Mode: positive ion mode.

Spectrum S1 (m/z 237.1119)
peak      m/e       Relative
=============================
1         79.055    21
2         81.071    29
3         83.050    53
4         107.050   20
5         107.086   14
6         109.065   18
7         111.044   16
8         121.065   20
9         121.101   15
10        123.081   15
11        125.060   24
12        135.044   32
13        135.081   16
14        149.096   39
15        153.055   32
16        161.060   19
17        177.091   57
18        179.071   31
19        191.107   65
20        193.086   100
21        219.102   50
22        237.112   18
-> Ion formula C13H17O4+; adduct and structure open. tR 11.6 min.
Peak assignments: m/z 237.112 precursor; m/z 219.102 C13H15O3+ (H2O lost); m/z 193.086 C11H13O3+ (C2H4O lost); m/z 191.107 C12H15O2+ (CH2O2 lost); m/z 179.071 C10H11O3+ (C3H6O lost); m/z 177.091 C11H13O2+ (C2H4O2 lost); m/z 161.060 C10H9O2+ (C3H8O2 lost); m/z 153.055 C8H9O3+ (C5H8O lost); m/z 149.096 C10H13O+ (C3H4O3 lost); m/z 135.081 C9H11O+; m/z 135.044 C8H7O2+; m/z 125.060 C7H9O2+; m/z 123.081 C8H11O+; m/z 121.101 C9H13+; m/z 121.065 C8H9O+; m/z 111.044 C6H7O2+; m/z 109.065 C7H9O+; m/z 107.086 C8H11+; m/z 107.050 C7H7O+; m/z 83.050 C5H7O+; m/z 81.071 C6H9+; m/z 79.055 C6H7+

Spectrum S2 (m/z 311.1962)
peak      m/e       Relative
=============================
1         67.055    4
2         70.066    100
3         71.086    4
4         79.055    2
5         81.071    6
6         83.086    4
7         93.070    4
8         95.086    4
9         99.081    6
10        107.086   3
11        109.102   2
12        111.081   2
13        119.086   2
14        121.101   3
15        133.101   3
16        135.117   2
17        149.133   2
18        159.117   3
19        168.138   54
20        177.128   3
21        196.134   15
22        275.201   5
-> C16H27N2O4+; most likely C16H26N2O4 as [M+H]+. No structure assigned. Likely class: Carboxylic acids and derivatives. tR 11.6 min.
Structure candidates for C16H26N2O4 [M+H]+, most likely first: CCCCCC(=O)N1CCCC1C(=O)N1CCCC1C(=O)O (in silico) 16%; other 84%
Peak assignments: m/z 196.134 C11H18NO2+; m/z 168.138 C10H18NO+; m/z 99.081 C6H11O+; m/z 95.086 C7H11+; m/z 81.071 C6H9+; m/z 71.086 C5H11+; m/z 70.066 C4H8N+

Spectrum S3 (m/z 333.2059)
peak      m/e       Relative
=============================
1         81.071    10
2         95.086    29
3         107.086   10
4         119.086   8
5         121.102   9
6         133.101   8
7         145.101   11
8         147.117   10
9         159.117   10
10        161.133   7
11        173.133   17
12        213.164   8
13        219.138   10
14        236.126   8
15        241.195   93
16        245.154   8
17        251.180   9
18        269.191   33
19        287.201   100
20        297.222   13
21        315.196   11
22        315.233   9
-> Ion formula C20H29O4+; adduct and structure open. tR 11.6 min.
Peak assignments: m/z 315.196 C20H27O3+ (H2O lost); m/z 287.201 C19H27O2+ (CH2O2 lost); m/z 269.191 C19H25O+ (CH2O2 + H2O lost); m/z 251.180 C19H23+ (CH6O4 lost); m/z 245.154 C16H21O2+ (C4H8O2 lost); m/z 241.195 C18H25+ (C2H4O4 lost); m/z 219.138 C14H19O2+; m/z 213.164 C16H21+; m/z 173.133 C13H17+; m/z 161.133 C12H17+; m/z 159.117 C12H15+; m/z 147.117 C11H15+; m/z 145.101 C11H13+; m/z 133.101 C10H13+; m/z 121.102 C9H13+; m/z 119.086 C9H11+; m/z 107.086 C8H11+; m/z 95.086 C7H11+; m/z 81.071 C6H9+

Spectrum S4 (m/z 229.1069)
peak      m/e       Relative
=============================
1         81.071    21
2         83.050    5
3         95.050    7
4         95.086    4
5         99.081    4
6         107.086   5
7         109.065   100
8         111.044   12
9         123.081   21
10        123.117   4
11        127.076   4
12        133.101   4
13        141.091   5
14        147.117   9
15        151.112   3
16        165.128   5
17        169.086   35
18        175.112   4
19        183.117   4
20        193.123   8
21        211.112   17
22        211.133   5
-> C11H17O5+; most likely C11H16O5 as [M+H]+. No structure assigned. tR 11.6 min.
Peak assignments: m/z 169.086 C9H13O3+ (C2H4O2 lost); m/z 141.091 C8H13O2+ (C3H4O3 lost); m/z 133.101 C10H13+ (CH4O5 lost); m/z 127.076 C7H11O2+; m/z 123.117 C9H15+; m/z 123.081 C8H11O+; m/z 111.044 C6H7O2+; m/z 109.065 C7H9O+; m/z 107.086 C8H11+; m/z 99.081 C6H11O+; m/z 95.086 C7H11+; m/z 95.050 C6H7O+; m/z 83.050 C5H7O+; m/z 81.071 C6H9+

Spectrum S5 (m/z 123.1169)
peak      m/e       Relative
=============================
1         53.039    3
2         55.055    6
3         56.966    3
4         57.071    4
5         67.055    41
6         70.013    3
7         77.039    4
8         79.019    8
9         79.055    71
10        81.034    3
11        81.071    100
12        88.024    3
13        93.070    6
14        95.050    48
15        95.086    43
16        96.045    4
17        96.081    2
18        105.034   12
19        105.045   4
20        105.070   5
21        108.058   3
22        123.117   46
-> Ion formula C9H15+; adduct and structure open. tR 11.6 min.
Peak assignments: m/z 123.117 precursor; m/z 95.086 C7H11+ (C2H4 lost); m/z 93.070 C7H9+ (C2H6 lost); m/z 81.071 C6H9+ (C3H6 lost); m/z 79.055 C6H7+ (C3H8 lost); m/z 67.055 C5H7+ (C4H8 lost); m/z 57.071 C4H9+ (C5H6 lost); m/z 55.055 C4H7+ (C5H8 lost)

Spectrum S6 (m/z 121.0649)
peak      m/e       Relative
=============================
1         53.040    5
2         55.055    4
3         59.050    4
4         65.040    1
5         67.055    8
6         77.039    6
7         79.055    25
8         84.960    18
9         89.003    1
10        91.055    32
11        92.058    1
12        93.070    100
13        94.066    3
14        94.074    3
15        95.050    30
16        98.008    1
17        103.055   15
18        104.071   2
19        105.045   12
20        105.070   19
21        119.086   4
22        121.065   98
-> Ion formula C8H9O+; adduct and structure open. tR 11.6 min.
Peak assignments: m/z 121.065 precursor; m/z 103.055 C8H7+ (H2O lost); m/z 95.050 C6H7O+ (C2H2 lost); m/z 93.070 C7H9+ (CO lost); m/z 91.055 C7H7+ (CH2O lost); m/z 79.055 C6H7+ (C2H2O lost); m/z 77.039 C6H5+ (C2H4O lost); m/z 67.055 C5H7+ (C3H2O lost); m/z 53.040 C4H5+ (C4H4O lost)

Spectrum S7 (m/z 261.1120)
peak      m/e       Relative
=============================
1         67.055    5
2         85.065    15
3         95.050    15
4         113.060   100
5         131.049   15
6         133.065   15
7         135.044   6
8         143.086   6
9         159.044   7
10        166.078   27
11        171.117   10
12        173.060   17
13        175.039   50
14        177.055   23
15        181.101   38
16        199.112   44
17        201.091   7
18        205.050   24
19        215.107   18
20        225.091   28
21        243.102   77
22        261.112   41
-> Ion formula C15H17O4+; adduct and structure open. tR 11.6 min.
Peak assignments: m/z 261.112 precursor; m/z 243.102 C15H15O3+ (H2O lost); m/z 225.091 C15H13O2+ (2 H2O lost); m/z 215.107 C14H15O2+ (CH2O2 lost); m/z 205.050 C11H9O4+ (C4H8 lost); m/z 201.091 C13H13O2+ (C2H4O2 lost); m/z 199.112 C14H15O+ (CH2O3 lost); m/z 181.101 C14H13+ (CH4O4 lost); m/z 177.055 C10H9O3+ (C5H8O lost); m/z 175.039 C10H7O3+ (C5H10O lost); m/z 173.060 C11H9O2+ (C4H8O2 lost); m/z 171.117 C13H15+ (C2H2O4 lost); m/z 166.078 C13H10+•; m/z 159.044 C10H7O2+; m/z 143.086 C11H11+; m/z 135.044 C8H7O2+; m/z 133.065 C9H9O+; m/z 131.049 C9H7O+; m/z 113.060 C6H9O2+; m/z 95.050 C6H7O+; m/z 85.065 C5H9O+; m/z 67.055 C5H7+

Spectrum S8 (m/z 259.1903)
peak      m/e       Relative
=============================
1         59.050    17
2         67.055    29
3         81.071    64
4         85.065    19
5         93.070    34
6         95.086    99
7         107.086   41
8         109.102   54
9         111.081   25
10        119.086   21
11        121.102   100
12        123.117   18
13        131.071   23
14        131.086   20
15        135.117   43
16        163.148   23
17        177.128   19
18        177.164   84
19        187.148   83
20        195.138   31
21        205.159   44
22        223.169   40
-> C14H27O4+; most likely C14H26O4 as [M+H]+. No structure assigned. tR 11.6 min.
Peak assignments: m/z 223.169 C14H23O2+ (2 H2O lost); m/z 205.159 C14H21O+ (3 H2O lost); m/z 195.138 C12H19O2+ (C2H8O2 lost); m/z 187.148 C14H19+ (H8O4 lost); m/z 177.164 C13H21+ (CH6O4 lost); m/z 177.128 C12H17O+ (C2H10O3 lost); m/z 163.148 C12H19+ (C2H8O4 lost); m/z 135.117 C10H15+; m/z 131.086 C10H11+; m/z 131.071 C6H11O3+; m/z 123.117 C9H15+; m/z 121.102 C9H13+; m/z 119.086 C9H11+; m/z 111.081 C7H11O+; m/z 109.102 C8H13+; m/z 107.086 C8H11+; m/z 95.086 C7H11+; m/z 93.070 C7H9+; m/z 85.065 C5H9O+; m/z 81.071 C6H9+; m/z 67.055 C5H7+; m/z 59.050 C3H7O+

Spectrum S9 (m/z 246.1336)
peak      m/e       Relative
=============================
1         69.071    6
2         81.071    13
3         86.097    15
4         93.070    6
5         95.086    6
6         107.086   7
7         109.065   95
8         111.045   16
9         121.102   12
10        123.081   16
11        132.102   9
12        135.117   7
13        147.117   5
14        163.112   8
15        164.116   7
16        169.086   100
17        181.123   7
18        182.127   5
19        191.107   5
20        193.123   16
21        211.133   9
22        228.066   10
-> C11H20NO5+; most likely C11H16O5 as [M+NH4]+. No structure assigned. tR 11.6 min.
Peak assignments: m/z 169.086 C9H13O3+ (C2H7NO2 lost); m/z 135.117 C10H15+; m/z 123.081 C8H11O+; m/z 121.102 C9H13+; m/z 111.045 C6H7O2+; m/z 109.065 C7H9O+; m/z 107.086 C8H11+; m/z 95.086 C7H11+; m/z 93.070 C7H9+; m/z 81.071 C6H9+; m/z 69.071 C5H9+

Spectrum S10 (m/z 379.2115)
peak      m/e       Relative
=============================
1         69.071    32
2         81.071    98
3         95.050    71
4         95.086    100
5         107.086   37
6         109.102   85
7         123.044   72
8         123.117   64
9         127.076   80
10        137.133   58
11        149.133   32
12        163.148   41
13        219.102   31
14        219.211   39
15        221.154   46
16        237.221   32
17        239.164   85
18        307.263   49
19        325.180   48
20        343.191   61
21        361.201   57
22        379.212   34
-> Best formula C21H30O6 as [M+H]+; not identified further. tR 11.6 min.
Peak assignments: m/z 379.212 precursor; m/z 361.201 C21H29O5+ (H2O lost); m/z 343.191 C21H27O4+ (2 H2O lost); m/z 325.180 C21H25O3+ (3 H2O lost); m/z 239.164 C14H23O3+; m/z 221.154 C14H21O2+; m/z 219.211 C16H27+; m/z 219.102 C13H15O3+; m/z 163.148 C12H19+; m/z 149.133 C11H17+; m/z 137.133 C10H17+; m/z 127.076 C7H11O2+; m/z 123.117 C9H15+; m/z 123.044 C7H7O2+; m/z 109.102 C8H13+; m/z 107.086 C8H11+; m/z 95.086 C7H11+; m/z 95.050 C6H7O+; m/z 81.071 C6H9+; m/z 69.071 C5H9+

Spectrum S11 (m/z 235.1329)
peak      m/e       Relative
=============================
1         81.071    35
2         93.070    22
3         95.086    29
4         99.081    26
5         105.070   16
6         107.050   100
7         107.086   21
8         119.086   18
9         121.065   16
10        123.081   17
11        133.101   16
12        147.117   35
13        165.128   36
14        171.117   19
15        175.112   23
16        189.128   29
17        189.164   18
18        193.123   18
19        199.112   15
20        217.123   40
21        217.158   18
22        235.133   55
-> Ion formula C14H19O3+; adduct and structure open. tR 11.6 min.
Peak assignments: m/z 235.133 precursor; m/z 217.123 C14H17O2+ (H2O lost); m/z 199.112 C14H15O+ (2 H2O lost); m/z 193.123 C12H17O2+ (C2H2O lost); m/z 189.128 C13H17O+ (CH2O2 lost); m/z 175.112 C12H15O+ (C2H4O2 lost); m/z 171.117 C13H15+ (CH2O2 + H2O lost); m/z 165.128 C11H17O+ (C3H2O2 lost); m/z 147.117 C11H15+ (C3H4O3 lost); m/z 133.101 C10H13+; m/z 123.081 C8H11O+; m/z 121.065 C8H9O+; m/z 119.086 C9H11+; m/z 107.086 C8H11+; m/z 107.050 C7H7O+; m/z 105.070 C8H9+; m/z 99.081 C6H11O+; m/z 95.086 C7H11+; m/z 93.070 C7H9+; m/z 81.071 C6H9+

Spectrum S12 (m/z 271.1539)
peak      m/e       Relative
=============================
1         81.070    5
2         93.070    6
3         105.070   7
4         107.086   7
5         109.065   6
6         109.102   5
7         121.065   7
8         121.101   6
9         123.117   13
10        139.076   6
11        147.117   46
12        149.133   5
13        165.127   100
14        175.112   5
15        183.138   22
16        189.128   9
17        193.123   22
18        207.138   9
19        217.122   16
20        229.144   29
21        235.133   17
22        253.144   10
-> C14H23O5+; most likely C14H22O5 as [M+H]+. No structure assigned. tR 11.7 min.
Peak assignments: m/z 253.144 C14H21O4+ (H2O lost); m/z 235.133 C14H19O3+ (2 H2O lost); m/z 229.144 C12H21O4+ (C2H2O lost); m/z 217.122 C14H17O2+ (3 H2O lost); m/z 207.138 C13H19O2+ (CH2O2 + H2O lost); m/z 193.123 C12H17O2+ (C2H6O3 lost); m/z 189.128 C13H17O+ (CH6O4 lost); m/z 183.138 C11H19O2+ (C3H4O3 lost); m/z 175.112 C12H15O+ (C2H8O4 lost); m/z 165.127 C11H17O+; m/z 149.133 C11H17+; m/z 147.117 C11H15+; m/z 139.076 C8H11O2+; m/z 123.117 C9H15+; m/z 121.101 C9H13+; m/z 121.065 C8H9O+; m/z 109.102 C8H13+; m/z 109.065 C7H9O+; m/z 107.086 C8H11+; m/z 105.070 C8H9+; m/z 93.070 C7H9+; m/z 81.070 C6H9+

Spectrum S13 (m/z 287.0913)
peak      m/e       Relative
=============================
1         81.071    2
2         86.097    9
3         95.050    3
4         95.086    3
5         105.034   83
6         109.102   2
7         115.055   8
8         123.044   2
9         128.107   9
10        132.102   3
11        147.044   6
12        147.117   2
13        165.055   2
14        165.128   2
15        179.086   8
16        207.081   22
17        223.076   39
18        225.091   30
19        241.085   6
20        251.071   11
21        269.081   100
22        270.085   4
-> C16H15O5+; most likely C16H14O5 as [M+H]+. No structure assigned. tR 11.7 min.
Peak assignments: m/z 269.081 C16H13O4+ (H2O lost); m/z 251.071 C16H11O3+ (2 H2O lost); m/z 225.091 C15H13O2+ (CH2O3 lost); m/z 223.076 C15H11O2+ (CH2O2 + H2O lost); m/z 207.081 C15H11O+ (CH4O4 lost); m/z 179.086 C14H11+; m/z 147.044 C9H7O2+; m/z 115.055 C9H7+; m/z 105.034 C7H5O+

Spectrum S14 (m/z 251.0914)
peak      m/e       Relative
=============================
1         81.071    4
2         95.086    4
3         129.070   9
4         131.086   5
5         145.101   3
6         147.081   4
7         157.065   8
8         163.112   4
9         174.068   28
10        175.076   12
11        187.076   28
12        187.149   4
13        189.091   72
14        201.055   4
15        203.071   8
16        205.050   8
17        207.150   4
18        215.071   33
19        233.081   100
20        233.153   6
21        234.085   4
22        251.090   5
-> C13H15O5+; most likely C13H14O5 as [M+H]+. No structure assigned. tR 11.7 min.
Peak assignments: m/z 251.090 precursor; m/z 233.081 C13H13O4+ (H2O lost); m/z 215.071 C13H11O3+ (2 H2O lost); m/z 205.050 C11H9O4+ (C2H6O lost); m/z 203.071 C12H11O3+ (CH4O2 lost); m/z 201.055 C12H9O3+ (CH6O2 lost); m/z 189.091 C12H13O2+ (CH2O3 lost); m/z 187.076 C12H11O2+ (CH2O2 + H2O lost); m/z 175.076 C11H11O2+ (C2H4O3 lost); m/z 174.068 C11H10O2+•; m/z 157.065 C11H9O+ (C2H6O4 lost); m/z 147.081 C10H11O+; m/z 131.086 C10H11+; m/z 129.070 C10H9+

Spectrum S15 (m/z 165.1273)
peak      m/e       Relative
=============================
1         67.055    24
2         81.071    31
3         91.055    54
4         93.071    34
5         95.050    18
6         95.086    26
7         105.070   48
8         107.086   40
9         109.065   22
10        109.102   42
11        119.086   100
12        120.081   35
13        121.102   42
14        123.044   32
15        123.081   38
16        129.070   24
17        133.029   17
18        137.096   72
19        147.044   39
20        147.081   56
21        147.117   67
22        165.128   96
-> Formula only (level 4): ion C11H17O+; adduct uncertain. May be an in-source fragment of S11. tR 11.7 min.
Peak assignments: m/z 165.128 precursor; m/z 147.117 C11H15+ (H2O lost); m/z 137.096 C9H13O+ (C2H4 lost); m/z 123.081 C8H11O+ (C3H6 lost); m/z 121.102 C9H13+ (C2H4O lost); m/z 119.086 C9H11+ (C2H6O lost); m/z 109.102 C8H13+ (C3H4O lost); m/z 109.065 C7H9O+ (C4H8 lost); m/z 107.086 C8H11+ (C3H6O lost); m/z 105.070 C8H9+ (C3H8O lost); m/z 95.086 C7H11+ (C4H6O lost); m/z 95.050 C6H7O+ (C5H10 lost); m/z 93.071 C7H9+ (C4H8O lost); m/z 91.055 C7H7+ (C4H10O lost); m/z 81.071 C6H9+ (C5H8O lost); m/z 67.055 C5H7+ (C6H10O lost)

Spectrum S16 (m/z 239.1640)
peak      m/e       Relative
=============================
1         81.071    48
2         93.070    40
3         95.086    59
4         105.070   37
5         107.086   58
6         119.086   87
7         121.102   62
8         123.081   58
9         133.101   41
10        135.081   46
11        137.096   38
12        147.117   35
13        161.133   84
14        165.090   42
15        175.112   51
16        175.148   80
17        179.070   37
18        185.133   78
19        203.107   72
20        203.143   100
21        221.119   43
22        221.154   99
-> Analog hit: 5-hydroxyculmorin | CC1(C)C(O)CCC2(C)C3C(O)CC2(C)C(O)C31 | [M+H-H2O]+ | delta +1.9793 | +O -CH2. (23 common, 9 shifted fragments) That gives C14H23O3+. The link is tentative. Co-elutes with S10, which gives this ion as a fragment: possibly formed in the source. tR 11.7 min.
Peak assignments: m/z 221.154 C14H21O2+ (H2O lost); m/z 203.143 C14H19O+ (2 H2O lost); m/z 175.148 C13H19+ (CH2O2 + H2O lost); m/z 175.112 C12H15O+ (C2H8O2 lost); m/z 161.133 C12H17+ (C2H6O3 lost); m/z 147.117 C11H15+ (C3H8O3 lost); m/z 137.096 C9H13O+; m/z 135.081 C9H11O+; m/z 133.101 C10H13+; m/z 123.081 C8H11O+; m/z 121.102 C9H13+; m/z 119.086 C9H11+; m/z 107.086 C8H11+; m/z 105.070 C8H9+; m/z 95.086 C7H11+; m/z 93.070 C7H9+; m/z 81.071 C6H9+

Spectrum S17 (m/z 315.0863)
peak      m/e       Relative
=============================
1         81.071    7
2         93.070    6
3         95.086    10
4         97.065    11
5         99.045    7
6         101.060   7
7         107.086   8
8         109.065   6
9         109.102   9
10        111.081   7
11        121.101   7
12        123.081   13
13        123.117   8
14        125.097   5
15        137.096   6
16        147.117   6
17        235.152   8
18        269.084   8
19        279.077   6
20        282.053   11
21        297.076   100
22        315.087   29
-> C17H15O6+; most likely C17H14O6 as [M+H]+. No structure assigned. tR 11.7 min.
Peak assignments: m/z 315.087 precursor; m/z 297.076 C17H13O5+ (H2O lost); m/z 282.053 C16H10O5+•; m/z 109.065 C7H9O+; m/z 101.060 C5H9O2+; m/z 99.045 C5H7O2+; m/z 97.065 C6H9O+; m/z 93.070 C7H9+; m/z 81.071 C6H9+

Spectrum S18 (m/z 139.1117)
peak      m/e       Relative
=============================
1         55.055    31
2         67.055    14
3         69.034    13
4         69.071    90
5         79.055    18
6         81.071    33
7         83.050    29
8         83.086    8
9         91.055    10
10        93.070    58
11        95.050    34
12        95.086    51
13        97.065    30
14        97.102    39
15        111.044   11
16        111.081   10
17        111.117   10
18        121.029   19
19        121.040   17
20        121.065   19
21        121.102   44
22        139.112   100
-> Ion formula C9H15O+; adduct and structure open. tR 11.7 min.
Peak assignments: m/z 139.112 precursor; m/z 121.102 C9H13+ (H2O lost); m/z 111.117 C8H15+ (CO lost); m/z 111.081 C7H11O+ (C2H4 lost); m/z 97.102 C7H13+ (C2H2O lost); m/z 97.065 C6H9O+ (C3H6 lost); m/z 95.086 C7H11+ (C2H4O lost); m/z 95.050 C6H7O+ (C3H8 lost); m/z 93.070 C7H9+ (C2H6O lost); m/z 91.055 C7H7+ (C2H8O lost); m/z 83.086 C6H11+ (C3H4O lost); m/z 83.050 C5H7O+ (C4H8 lost); m/z 81.071 C6H9+ (C3H6O lost); m/z 79.055 C6H7+ (C3H8O lost); m/z 69.071 C5H9+ (C4H6O lost); m/z 69.034 C4H5O+ (C5H10 lost); m/z 67.055 C5H7+ (C4H8O lost); m/z 55.055 C4H7+ (C5H8O lost)

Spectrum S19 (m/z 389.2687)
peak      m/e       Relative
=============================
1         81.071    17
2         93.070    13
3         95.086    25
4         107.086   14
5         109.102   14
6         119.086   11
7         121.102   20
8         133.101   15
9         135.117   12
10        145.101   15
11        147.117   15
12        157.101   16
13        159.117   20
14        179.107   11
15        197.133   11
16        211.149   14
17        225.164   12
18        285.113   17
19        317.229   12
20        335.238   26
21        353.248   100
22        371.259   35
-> Ion formula C24H37O4+; adduct and structure open. Likely class: Steroids and steroid derivatives. tR 11.7 min.
Peak assignments: m/z 371.259 C24H35O3+ (H2O lost); m/z 353.248 C24H33O2+ (2 H2O lost); m/z 335.238 C24H31O+ (3 H2O lost); m/z 317.229 C24H29+ (H8O4 lost); m/z 225.164 C17H21+; m/z 211.149 C16H19+; m/z 197.133 C15H17+; m/z 179.107 C11H15O2+; m/z 159.117 C12H15+; m/z 157.101 C12H13+; m/z 147.117 C11H15+; m/z 145.101 C11H13+; m/z 135.117 C10H15+; m/z 133.101 C10H13+; m/z 121.102 C9H13+; m/z 119.086 C9H11+; m/z 109.102 C8H13+; m/z 107.086 C8H11+; m/z 95.086 C7H11+; m/z 93.070 C7H9+; m/z 81.071 C6H9+

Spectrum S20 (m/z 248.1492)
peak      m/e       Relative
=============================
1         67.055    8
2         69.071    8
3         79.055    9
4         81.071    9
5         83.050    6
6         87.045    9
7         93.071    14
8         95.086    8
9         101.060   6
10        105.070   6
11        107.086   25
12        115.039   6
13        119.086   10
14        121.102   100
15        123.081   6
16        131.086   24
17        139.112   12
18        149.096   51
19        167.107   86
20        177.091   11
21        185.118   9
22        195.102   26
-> C11H22NO5+; most likely C11H18O5 as [M+NH4]+. No structure assigned. tR 11.7 min.
Peak assignments: m/z 195.102 C11H15O3+ (2 H2O + NH3 lost); m/z 185.118 C10H17O3+ (CH5NO2 lost); m/z 177.091 C11H13O2+ (H9NO3 lost); m/z 167.107 C10H15O2+ (CH7NO3 lost); m/z 149.096 C10H13O+ (CH9NO4 lost); m/z 139.112 C9H15O+; m/z 131.086 C10H11+; m/z 123.081 C8H11O+; m/z 121.102 C9H13+; m/z 119.086 C9H11+; m/z 115.039 C5H7O3+; m/z 107.086 C8H11+; m/z 105.070 C8H9+; m/z 101.060 C5H9O2+; m/z 95.086 C7H11+; m/z 93.071 C7H9+; m/z 87.045 C4H7O2+; m/z 83.050 C5H7O+; m/z 81.071 C6H9+; m/z 79.055 C6H7+; m/z 69.071 C5H9+; m/z 67.055 C5H7+

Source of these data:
Organism or sample type: Mus musculus
Acquired on: Q-Exactive
Study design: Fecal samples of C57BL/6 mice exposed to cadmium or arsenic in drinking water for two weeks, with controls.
Time: 2 weeks exposure
Strain: C57BL/6
Material: feces
Method: nanoLC Q-Exactive positive DDA
Medium: drinking water
Title: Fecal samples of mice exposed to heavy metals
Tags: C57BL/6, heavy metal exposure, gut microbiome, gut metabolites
